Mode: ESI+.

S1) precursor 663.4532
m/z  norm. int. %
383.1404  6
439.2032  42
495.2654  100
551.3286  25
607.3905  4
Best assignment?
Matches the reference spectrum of Tris(2,4-di-tert-butylphenyl)phosphate. Formula C42H63O4P, ion [M+H]+, structure CC(C)(C)c1ccc(OP(=O)(Oc2ccc(C(C)(C)C)cc2C(C)(C)C)Oc2ccc(C(C)(C)C)cc2C(C)(C)C)c(C(C)(C)C)c1. Belongs to Organic acids and derivatives > Organic phosphoric acids and derivatives. RT = 84.4 min.
Peaks: 607.3905 C38H56O4P+ loss of C4H8 | 551.3286 C34H48O4P+ | 495.2654 C30H40O4P+ | 439.2032 C26H32O4P+ | 383.1404 C22H24O4P+

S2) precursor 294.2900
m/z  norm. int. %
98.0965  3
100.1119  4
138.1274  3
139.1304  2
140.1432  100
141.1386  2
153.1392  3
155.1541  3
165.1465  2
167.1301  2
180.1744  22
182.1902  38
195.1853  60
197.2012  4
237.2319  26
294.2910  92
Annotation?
Ion C18H36N3+, likely [M+H]+ of C18H35N3; structure open. RT = 88.5 min.
Peaks: 294.2910 C18H36N3+ precursor | 237.2319 C15H29N2+ loss of C3H7N | 197.2012 C12H25N2+ loss of C6H11N | 195.1853 C12H23N2+ loss of C6H13N | 182.1902 C12H24N+ | 180.1744 C12H22N+ | 140.1432 C9H18N+

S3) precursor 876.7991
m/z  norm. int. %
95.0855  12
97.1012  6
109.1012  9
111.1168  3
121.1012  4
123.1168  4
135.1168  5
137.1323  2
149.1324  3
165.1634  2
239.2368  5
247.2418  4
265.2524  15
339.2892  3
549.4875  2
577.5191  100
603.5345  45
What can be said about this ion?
[M+NH4]+ of TG 52:2, C55H102O6 (rule-based lipid annotation). Only the total of carbons and double bonds is known. RT = 71.3 min.
Peaks: 603.5345 C39H71O4+ | 577.5191 C37H69O4+ | 265.2524 C18H33O+ | 247.2418 C18H31+ | 239.2368 C16H31O+ | 135.1168 C10H15+ | 123.1168 C9H15+ | 121.1012 C9H13+ | 109.1012 C8H13+ | 97.1012 C7H13+ | 95.0855 C7H11+

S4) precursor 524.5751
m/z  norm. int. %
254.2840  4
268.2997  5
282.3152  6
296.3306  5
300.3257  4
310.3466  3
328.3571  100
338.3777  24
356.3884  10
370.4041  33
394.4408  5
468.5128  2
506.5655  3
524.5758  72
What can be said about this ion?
Composition C35H74NO+; not identified further. Class: Organonitrogen compounds. RT = 72.5 min.
Peaks: 524.5758 C35H74NO+ precursor | 394.4408 C27H56N+ | 370.4041 C24H52NO+ | 356.3884 C23H50NO+ | 338.3777 C23H48N+ | 328.3571 C21H46NO+ | 296.3306 C20H42N+ | 282.3152 C19H40N+ | 268.2997 C18H38N+

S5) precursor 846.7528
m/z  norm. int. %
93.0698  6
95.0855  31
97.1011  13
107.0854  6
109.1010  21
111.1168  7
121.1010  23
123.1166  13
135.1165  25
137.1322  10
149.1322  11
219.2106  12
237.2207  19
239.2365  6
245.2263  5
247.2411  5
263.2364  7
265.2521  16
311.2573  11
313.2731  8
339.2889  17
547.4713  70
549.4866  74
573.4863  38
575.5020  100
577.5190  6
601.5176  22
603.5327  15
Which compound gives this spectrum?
[M+NH4]+ of TG 50:3, C53H96O6 (rule-based lipid annotation). RT = 70.2 min.
Peaks: 603.5327 C39H71O4+ | 601.5176 C39H69O4+ | 577.5190 C37H69O4+ | 575.5020 C37H67O4+ | 573.4863 C37H65O4+ | 549.4866 C35H65O4+ | 547.4713 C35H63O4+ | 339.2889 C21H39O3+ | 313.2731 C19H37O3+ | 311.2573 C19H35O3+ | 265.2521 C18H33O+ | 263.2364 C18H31O+ | 247.2411 C18H31+ | 245.2263 C18H29+ | 239.2365 C16H31O+ | 237.2207 C16H29O+ | 219.2106 C16H27+ | 149.1322 C11H17+ | 137.1322 C10H17+ | 135.1165 C10H15+ | 123.1166 C9H15+ | 121.1010 C9H13+ | 111.1168 C8H15+ | 109.1010 C8H13+ | 107.0854 C8H11+ | 97.1011 C7H13+ | 95.0855 C7H11+ | 93.0698 C7H9+

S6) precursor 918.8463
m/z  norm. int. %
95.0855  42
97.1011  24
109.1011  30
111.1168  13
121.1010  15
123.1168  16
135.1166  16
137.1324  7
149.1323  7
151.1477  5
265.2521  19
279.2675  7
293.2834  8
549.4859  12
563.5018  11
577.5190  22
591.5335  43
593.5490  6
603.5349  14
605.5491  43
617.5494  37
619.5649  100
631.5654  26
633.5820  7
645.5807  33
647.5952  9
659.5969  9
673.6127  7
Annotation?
[M+NH4]+ of TG 55:2, C58H108O6 (rule-based lipid annotation). RT = 72.4 min.
Peaks: 673.6127 C44H81O4+ | 659.5969 C43H79O4+ | 647.5952 C42H79O4+ | 645.5807 C42H77O4+ | 633.5820 C41H77O4+ | 631.5654 C41H75O4+ | 619.5649 C40H75O4+ | 617.5494 C40H73O4+ | 605.5491 C39H73O4+ | 603.5349 C39H71O4+ | 593.5490 C38H73O4+ | 591.5335 C38H71O4+ | 577.5190 C37H69O4+ | 563.5018 C36H67O4+ | 549.4859 C35H65O4+ | 293.2834 C20H37O+ | 279.2675 C19H35O+ | 265.2521 C18H33O+ | 151.1477 C11H19+ | 149.1323 C11H17+ | 137.1324 C10H17+ | 135.1166 C10H15+ | 123.1168 C9H15+ | 121.1010 C9H13+ | 111.1168 C8H15+ | 109.1011 C8H13+ | 97.1011 C7H13+ | 95.0855 C7H11+

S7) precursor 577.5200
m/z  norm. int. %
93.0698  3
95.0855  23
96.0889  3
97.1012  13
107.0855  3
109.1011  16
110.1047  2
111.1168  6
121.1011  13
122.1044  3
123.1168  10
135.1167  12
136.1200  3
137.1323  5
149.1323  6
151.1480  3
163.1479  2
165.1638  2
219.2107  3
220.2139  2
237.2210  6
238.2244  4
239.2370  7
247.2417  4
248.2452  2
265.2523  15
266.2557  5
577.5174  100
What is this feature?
Composition C37H69O4+; not identified further. Class: Glycerolipids. RT = 69.9 min.
Peaks: 577.5174 C37H69O4+ precursor | 265.2523 C18H33O+ | 247.2417 C18H31+ | 239.2370 C16H31O+ | 237.2210 C16H29O+ | 219.2107 C16H27+ | 165.1638 C12H21+ | 163.1479 C12H19+ | 151.1480 C11H19+ | 149.1323 C11H17+ | 137.1323 C10H17+ | 135.1167 C10H15+ | 123.1168 C9H15+ | 121.1011 C9H13+ | 111.1168 C8H15+ | 109.1011 C8H13+ | 107.0855 C8H11+ | 97.1012 C7H13+ | 95.0855 C7H11+ | 93.0698 C7H9+

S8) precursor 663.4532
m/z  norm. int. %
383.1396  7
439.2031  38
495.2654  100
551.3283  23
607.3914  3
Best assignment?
[M+H]+ of Tris(2,4-di-tert-butylphenyl)phosphate (C42H63O4P); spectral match. CC(C)(C)c1ccc(OP(=O)(Oc2ccc(C(C)(C)C)cc2C(C)(C)C)Oc2ccc(C(C)(C)C)cc2C(C)(C)C)c(C(C)(C)C)c1. (Organic phosphoric acids and derivatives). RT = 85.5 min.
Peaks: 607.3914 C38H56O4P+ loss of C4H8 | 551.3283 C34H48O4P+ | 495.2654 C30H40O4P+ | 439.2031 C26H32O4P+ | 383.1396 C22H24O4P+

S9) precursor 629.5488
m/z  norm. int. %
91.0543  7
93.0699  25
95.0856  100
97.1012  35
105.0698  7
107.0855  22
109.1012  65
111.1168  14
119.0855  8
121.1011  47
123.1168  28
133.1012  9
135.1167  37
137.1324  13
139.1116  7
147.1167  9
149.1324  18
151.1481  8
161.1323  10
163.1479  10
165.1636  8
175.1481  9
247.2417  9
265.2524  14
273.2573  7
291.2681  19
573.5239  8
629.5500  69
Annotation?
Ion formula probably C41H73O4+. RT = 71.6 min.
Peaks: 629.5500 C41H73O4+ precursor | 573.5239 C38H69O3+ loss of C3H4O | 291.2681 C20H35O+ | 273.2573 C20H33+ | 265.2524 C18H33O+ | 247.2417 C18H31+ | 175.1481 C13H19+ | 165.1636 C12H21+ | 163.1479 C12H19+ | 161.1323 C12H17+ | 151.1481 C11H19+ | 149.1324 C11H17+ | 147.1167 C11H15+ | 139.1116 C9H15O+ | 137.1324 C10H17+ | 135.1167 C10H15+ | 133.1012 C10H13+ | 123.1168 C9H15+ | 121.1011 C9H13+ | 119.0855 C9H11+ | 111.1168 C8H15+ | 109.1012 C8H13+ | 107.0855 C8H11+ | 105.0698 C8H9+ | 97.1012 C7H13+ | 95.0856 C7H11+ | 93.0699 C7H9+ | 91.0543 C7H7+

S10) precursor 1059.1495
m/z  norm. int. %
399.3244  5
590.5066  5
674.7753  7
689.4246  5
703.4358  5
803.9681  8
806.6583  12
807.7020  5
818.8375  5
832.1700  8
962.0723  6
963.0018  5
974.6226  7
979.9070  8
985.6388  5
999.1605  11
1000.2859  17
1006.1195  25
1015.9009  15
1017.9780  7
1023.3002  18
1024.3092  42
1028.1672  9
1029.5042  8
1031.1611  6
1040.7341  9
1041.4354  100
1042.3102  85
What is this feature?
Not annotated. RT = 75.6 min

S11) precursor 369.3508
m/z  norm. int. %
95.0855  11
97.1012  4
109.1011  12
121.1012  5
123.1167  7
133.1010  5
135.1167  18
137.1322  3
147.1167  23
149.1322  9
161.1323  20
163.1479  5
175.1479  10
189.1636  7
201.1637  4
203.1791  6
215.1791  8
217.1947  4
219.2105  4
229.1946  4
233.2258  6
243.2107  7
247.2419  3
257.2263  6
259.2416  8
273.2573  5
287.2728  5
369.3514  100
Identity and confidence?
Composition C27H45+; not identified further. Class: Steroids and steroid derivatives. RT = 72.3 min.
Peaks: 369.3514 C27H45+ precursor | 287.2728 C21H35+ loss of C6H10 | 273.2573 C20H33+ loss of C7H12 | 259.2416 C19H31+ | 257.2263 C19H29+ | 247.2419 C18H31+ | 243.2107 C18H27+ | 233.2258 C17H29+ | 229.1946 C17H25+ | 219.2105 C16H27+ | 217.1947 C16H25+ | 215.1791 C16H23+ | 203.1791 C15H23+ | 201.1637 C15H21+ | 189.1636 C14H21+ | 175.1479 C13H19+ | 163.1479 C12H19+ | 161.1323 C12H17+ | 149.1322 C11H17+ | 147.1167 C11H15+ | 137.1322 C10H17+ | 135.1167 C10H15+ | 133.1010 C10H13+ | 123.1167 C9H15+ | 121.1012 C9H13+ | 109.1011 C8H13+ | 97.1012 C7H13+ | 95.0855 C7H11+

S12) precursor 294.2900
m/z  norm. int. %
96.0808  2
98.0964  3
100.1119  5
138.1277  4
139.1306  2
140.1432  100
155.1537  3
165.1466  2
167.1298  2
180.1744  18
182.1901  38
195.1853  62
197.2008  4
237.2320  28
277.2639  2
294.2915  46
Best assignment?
Ion C18H36N3+, likely [M+H]+ of C18H35N3; structure open. RT = 86.3 min.
Peaks: 294.2915 C18H36N3+ precursor | 237.2320 C15H29N2+ loss of C3H7N | 197.2008 C12H25N2+ loss of C6H11N | 195.1853 C12H23N2+ loss of C6H13N | 182.1901 C12H24N+ | 180.1744 C12H22N+ | 140.1432 C9H18N+ | 138.1277 C9H16N+ | 100.1119 C6H14N+

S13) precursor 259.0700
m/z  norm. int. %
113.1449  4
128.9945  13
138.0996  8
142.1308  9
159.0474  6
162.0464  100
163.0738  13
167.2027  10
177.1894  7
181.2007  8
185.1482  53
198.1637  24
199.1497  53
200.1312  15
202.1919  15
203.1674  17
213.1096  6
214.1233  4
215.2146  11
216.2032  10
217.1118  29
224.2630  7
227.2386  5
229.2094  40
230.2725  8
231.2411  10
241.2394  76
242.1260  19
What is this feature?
Unknown. RT = 85.7 min

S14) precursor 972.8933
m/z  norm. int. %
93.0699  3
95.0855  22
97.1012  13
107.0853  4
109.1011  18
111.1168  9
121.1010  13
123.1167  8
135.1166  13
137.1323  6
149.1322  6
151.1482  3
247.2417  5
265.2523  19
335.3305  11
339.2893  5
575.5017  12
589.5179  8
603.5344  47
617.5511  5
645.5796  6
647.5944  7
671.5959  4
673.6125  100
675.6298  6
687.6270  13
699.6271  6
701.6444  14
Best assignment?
Level 3: TG 59:3 | C62H114O6 | [M+NH4]+. RT = 73.1 min.
Peaks: 701.6444 C46H85O4+ | 699.6271 C46H83O4+ | 687.6270 C45H83O4+ | 675.6298 C44H83O4+ | 673.6125 C44H81O4+ | 647.5944 C42H79O4+ | 645.5796 C42H77O4+ | 617.5511 C40H73O4+ | 603.5344 C39H71O4+ | 589.5179 C38H69O4+ | 575.5017 C37H67O4+ | 339.2893 C21H39O3+ | 335.3305 C23H43O+ | 265.2523 C18H33O+ | 247.2417 C18H31+ | 149.1322 C11H17+ | 137.1323 C10H17+ | 135.1166 C10H15+ | 123.1167 C9H15+ | 121.1010 C9H13+ | 111.1168 C8H15+ | 109.1011 C8H13+ | 107.0853 C8H11+ | 97.1012 C7H13+ | 95.0855 C7H11+

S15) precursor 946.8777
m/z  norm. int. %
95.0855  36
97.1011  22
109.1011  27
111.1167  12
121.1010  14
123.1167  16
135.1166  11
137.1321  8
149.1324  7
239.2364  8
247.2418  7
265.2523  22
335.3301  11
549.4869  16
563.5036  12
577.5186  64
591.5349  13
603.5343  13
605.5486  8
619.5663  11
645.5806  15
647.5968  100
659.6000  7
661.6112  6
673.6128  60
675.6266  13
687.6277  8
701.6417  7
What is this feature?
[M+NH4]+ of TG 57:2, C60H112O6 (rule-based lipid annotation). RT = 73.1 min.
Peaks: 701.6417 C46H85O4+ | 687.6277 C45H83O4+ | 675.6266 C44H83O4+ | 673.6128 C44H81O4+ | 661.6112 C43H81O4+ | 659.6000 C43H79O4+ | 647.5968 C42H79O4+ | 645.5806 C42H77O4+ | 619.5663 C40H75O4+ | 605.5486 C39H73O4+ | 603.5343 C39H71O4+ | 591.5349 C38H71O4+ | 577.5186 C37H69O4+ | 563.5036 C36H67O4+ | 549.4869 C35H65O4+ | 335.3301 C23H43O+ | 265.2523 C18H33O+ | 247.2418 C18H31+ | 239.2364 C16H31O+ | 149.1324 C11H17+ | 137.1321 C10H17+ | 135.1166 C10H15+ | 123.1167 C9H15+ | 121.1010 C9H13+ | 111.1167 C8H15+ | 109.1011 C8H13+ | 97.1011 C7H13+ | 95.0855 C7H11+

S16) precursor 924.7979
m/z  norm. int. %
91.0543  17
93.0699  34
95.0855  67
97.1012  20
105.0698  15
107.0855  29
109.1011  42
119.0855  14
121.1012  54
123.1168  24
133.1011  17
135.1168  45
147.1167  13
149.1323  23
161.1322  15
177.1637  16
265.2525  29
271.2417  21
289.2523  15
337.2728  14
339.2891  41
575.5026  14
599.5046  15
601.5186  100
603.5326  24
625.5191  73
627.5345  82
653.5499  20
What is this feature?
triacylglycerol; TG 56:6; C59H102O6; [M+NH4]+. Sum composition; the individual chains are not resolved. RT = 70.6 min.
Peaks: 653.5499 C43H73O4+ | 627.5345 C41H71O4+ | 625.5191 C41H69O4+ | 603.5326 C39H71O4+ | 601.5186 C39H69O4+ | 599.5046 C39H67O4+ | 575.5026 C37H67O4+ | 339.2891 C21H39O3+ | 337.2728 C21H37O3+ | 289.2523 C20H33O+ | 271.2417 C20H31+ | 265.2525 C18H33O+ | 177.1637 C13H21+ | 161.1322 C12H17+ | 149.1323 C11H17+ | 147.1167 C11H15+ | 135.1168 C10H15+ | 133.1011 C10H13+ | 123.1168 C9H15+ | 121.1012 C9H13+ | 119.0855 C9H11+ | 109.1011 C8H13+ | 107.0855 C8H11+ | 105.0698 C8H9+ | 97.1012 C7H13+ | 95.0855 C7H11+ | 93.0699 C7H9+ | 91.0543 C7H7+

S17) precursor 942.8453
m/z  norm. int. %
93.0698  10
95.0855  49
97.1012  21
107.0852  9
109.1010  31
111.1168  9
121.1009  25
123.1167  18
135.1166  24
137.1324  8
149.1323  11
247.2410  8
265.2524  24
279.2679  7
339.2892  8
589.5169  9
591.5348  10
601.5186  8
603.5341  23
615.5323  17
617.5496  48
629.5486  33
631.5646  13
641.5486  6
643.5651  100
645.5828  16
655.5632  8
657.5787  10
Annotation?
Level 3: TG 57:4 | C60H108O6 | [M+NH4]+. Sum composition; the individual chains are not resolved. RT = 72.0 min.
Peaks: 657.5787 C43H77O4+ | 655.5632 C43H75O4+ | 645.5828 C42H77O4+ | 643.5651 C42H75O4+ | 641.5486 C42H73O4+ | 631.5646 C41H75O4+ | 629.5486 C41H73O4+ | 617.5496 C40H73O4+ | 615.5323 C40H71O4+ | 603.5341 C39H71O4+ | 601.5186 C39H69O4+ | 591.5348 C38H71O4+ | 589.5169 C38H69O4+ | 339.2892 C21H39O3+ | 279.2679 C19H35O+ | 265.2524 C18H33O+ | 247.2410 C18H31+ | 149.1323 C11H17+ | 137.1324 C10H17+ | 135.1166 C10H15+ | 123.1167 C9H15+ | 121.1009 C9H13+ | 111.1168 C8H15+ | 109.1010 C8H13+ | 107.0852 C8H11+ | 97.1012 C7H13+ | 95.0855 C7H11+ | 93.0698 C7H9+

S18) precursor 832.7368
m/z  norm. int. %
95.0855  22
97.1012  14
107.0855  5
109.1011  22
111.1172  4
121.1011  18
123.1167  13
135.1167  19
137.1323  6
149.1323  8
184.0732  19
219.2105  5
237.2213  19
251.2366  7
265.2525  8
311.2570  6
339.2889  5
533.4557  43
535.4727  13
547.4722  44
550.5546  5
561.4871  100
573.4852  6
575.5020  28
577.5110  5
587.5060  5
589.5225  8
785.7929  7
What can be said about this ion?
Level 3: TG 49:3 | C52H94O6 | [M+NH4]+. Sum composition; the individual chains are not resolved. RT = 69.6 min.
Peaks: 589.5225 C38H69O4+ | 587.5060 C38H67O4+ | 575.5020 C37H67O4+ | 573.4852 C37H65O4+ | 561.4871 C36H65O4+ | 550.5546 C36H72NO2+ | 547.4722 C35H63O4+ | 535.4727 C34H63O4+ | 533.4557 C34H61O4+ | 339.2889 C21H39O3+ | 311.2570 C19H35O3+ | 265.2525 C18H33O+ | 251.2366 C17H31O+ | 237.2213 C16H29O+ | 219.2105 C16H27+ | 149.1323 C11H17+ | 137.1323 C10H17+ | 135.1167 C10H15+ | 123.1167 C9H15+ | 121.1011 C9H13+ | 111.1172 C8H15+ | 109.1011 C8H13+ | 107.0855 C8H11+ | 97.1012 C7H13+ | 95.0855 C7H11+

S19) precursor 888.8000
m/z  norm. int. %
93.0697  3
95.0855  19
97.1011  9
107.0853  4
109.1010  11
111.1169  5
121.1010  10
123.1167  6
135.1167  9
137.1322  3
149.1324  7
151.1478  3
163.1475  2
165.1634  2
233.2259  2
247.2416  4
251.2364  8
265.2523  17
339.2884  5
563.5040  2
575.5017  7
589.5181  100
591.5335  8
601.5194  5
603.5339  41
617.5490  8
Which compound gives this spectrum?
triacylglycerol; TG 53:3; C56H102O6; [M+NH4]+. Sum composition; the individual chains are not resolved. RT = 71.1 min.
Peaks: 617.5490 C40H73O4+ | 603.5339 C39H71O4+ | 601.5194 C39H69O4+ | 591.5335 C38H71O4+ | 589.5181 C38H69O4+ | 575.5017 C37H67O4+ | 339.2884 C21H39O3+ | 265.2523 C18H33O+ | 251.2364 C17H31O+ | 247.2416 C18H31+ | 149.1324 C11H17+ | 135.1167 C10H15+ | 123.1167 C9H15+ | 121.1010 C9H13+ | 111.1169 C8H15+ | 109.1010 C8H13+ | 97.1011 C7H13+ | 95.0855 C7H11+

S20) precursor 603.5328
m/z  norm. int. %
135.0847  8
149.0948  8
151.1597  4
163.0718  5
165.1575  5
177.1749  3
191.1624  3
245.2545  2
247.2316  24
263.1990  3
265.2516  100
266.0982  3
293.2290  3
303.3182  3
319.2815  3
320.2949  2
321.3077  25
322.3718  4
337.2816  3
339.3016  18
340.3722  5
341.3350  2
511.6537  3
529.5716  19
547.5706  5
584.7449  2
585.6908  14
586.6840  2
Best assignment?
Composition C39H71O4+; not identified further. RT = 70.5 min.
Peaks: 265.2516 C18H33O+

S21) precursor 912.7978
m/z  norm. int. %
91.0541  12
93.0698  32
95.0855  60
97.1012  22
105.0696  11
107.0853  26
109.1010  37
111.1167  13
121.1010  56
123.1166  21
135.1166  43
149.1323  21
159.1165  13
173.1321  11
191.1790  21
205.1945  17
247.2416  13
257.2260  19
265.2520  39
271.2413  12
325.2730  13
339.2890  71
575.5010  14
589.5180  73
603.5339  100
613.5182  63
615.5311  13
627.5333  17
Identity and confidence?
Level 3: TG 55:5 | C58H102O6 | [M+NH4]+. RT = 71.0 min.
Peaks: 627.5333 C41H71O4+ | 615.5311 C40H71O4+ | 613.5182 C40H69O4+ | 603.5339 C39H71O4+ | 589.5180 C38H69O4+ | 575.5010 C37H67O4+ | 339.2890 C21H39O3+ | 325.2730 C20H37O3+ | 271.2413 C20H31+ | 265.2520 C18H33O+ | 257.2260 C19H29+ | 247.2416 C18H31+ | 205.1945 C15H25+ | 191.1790 C14H23+ | 173.1321 C13H17+ | 159.1165 C12H15+ | 149.1323 C11H17+ | 135.1166 C10H15+ | 123.1166 C9H15+ | 121.1010 C9H13+ | 111.1167 C8H15+ | 109.1010 C8H13+ | 107.0853 C8H11+ | 105.0696 C8H9+ | 97.1012 C7H13+ | 95.0855 C7H11+ | 93.0698 C7H9+ | 91.0541 C7H7+

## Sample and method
Organism: Homo sapiens
MS platform: LTQ Orbitrap Velos
Method: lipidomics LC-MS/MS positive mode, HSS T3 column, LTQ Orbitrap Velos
Treatment: icMERS-CoV infection
Material: primary human airway epithelial cells
Time: 0 h
Data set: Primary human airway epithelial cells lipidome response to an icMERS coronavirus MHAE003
